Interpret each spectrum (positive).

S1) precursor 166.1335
154.992 6
140.002 8
122.894 8
122.080 19
121.075 100 C7H9N2+
119.056 12
114.115 8
98.874 11
94.064 14 C6H8N+
84.871 9
Ion C9H16N3+, likely [M+H]+ of C9H15N3; structure open. Eluted at 197 s.
Possible structures for C9H15N3 [M+H]+ (probability): N',N'-dimethyl-N-pyridin-2-ylethane-1,2-diamine, CN(C)CCNc1ccccn1: 0.38; Triampyzine, Cc1nc(C)c(N(C)C)nc1C: 0.03; other: 0.59

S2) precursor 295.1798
209.111 24
208.109 100 C15H14N+
193.086 45
192.079 18 C14H10N+
186.906 10
181.085 11
178.135 10
117.058 11
116.112 14
62.093 10
Ion C19H23N2O+, likely [M+H]+ of C19H22N2O; structure open. Eluted at 220 s.
Possible structures for C19H22N2O [M+H]+ (probability): Cc1ccc(C(=CCN2CCC(O)C2)c2ccccn2)cc1 (in silico): 0.21; other: 0.79

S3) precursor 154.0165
154.015 100 C6H5ClN3+ (precursor)
128.010 30
126.007 29
119.047 29
113.984 26 C3HClN3+
98.999 96 C5H4Cl+
98.965 23
97.993 29
91.040 37
54.960 25
Ion C6H5ClN3+, likely [M+H]+ of C6H4ClN3; structure open. Eluted at 225 s.
Possible structures for C6H4ClN3 [M+H]+ (probability): 5-Chlorobenzotriazole, Clc1ccc2n[nH]nc2c1: 0.38; 1-Chlorobenzotriazole, Cln1nnc2ccccc21: 0.36; other: 0.26

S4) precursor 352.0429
211.911 8
210.035 9
194.020 8
176.997 8 C4H5N2O4S+
151.993 8
143.004 9
141.010 63 C5H5N2OS+ (piece *C(=O)Nc1ncc(C)s1)
115.030 100
113.015 8 C4H5N2S+ (piece *Nc1ncc(C)s1)
105.035 8
[M+H]+ of C14H13N3O4S2: Meloxicam, Cc1cnc(NC(=O)C2=C(O)c3ccccc3S(=O)(=O)N2C)s1. Eluted at 307 s.
Possible structures for C14H13N3O4S2 [M+H]+ (probability): Meloxicam, Cc1cnc(NC(=O)C2=C(O)c3ccccc3S(=O)(=O)N2C)s1: 1.00; other: 0.00

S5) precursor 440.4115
440.406 16 C27H54NO3+ (precursor)
341.322 26
340.318 95 C21H42NO2+
300.290 14 C18H38NO2+
285.276 6 C18H37O2+
284.264 29
283.262 100 C18H35O2+
128.105 5 C7H14NO+
102.090 14 C5H12NO+
95.086 7 C7H11+
Ion C27H54NO3+, likely [M+H]+ of C27H53NO3; structure open. Eluted at 359 s.
Possible structures for C27H53NO3 [M+H]+ (probability): CCCCCCCCCCCCCCCC(=O)OCCN1C(C)(C)CC(O)CC1(C)C (in silico): 0.21; other: 0.79

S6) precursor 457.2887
455.335 16
403.206 11
402.227 29
401.218 100 C24H34O3P+
347.158 21
346.165 14
345.159 63 C20H26O3P+
289.098 43 C16H18O3P+
264.137 13
149.152 13
Ion formula C28H42O3P+; adduct and structure open. Another ion of the same compound would help confirm this. Eluted at 457 s.

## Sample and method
Instrument: maXis
Sample: run type: standard; dose: 10 µM; extract: methanol
Study: NIH Pharmacologically Active Library
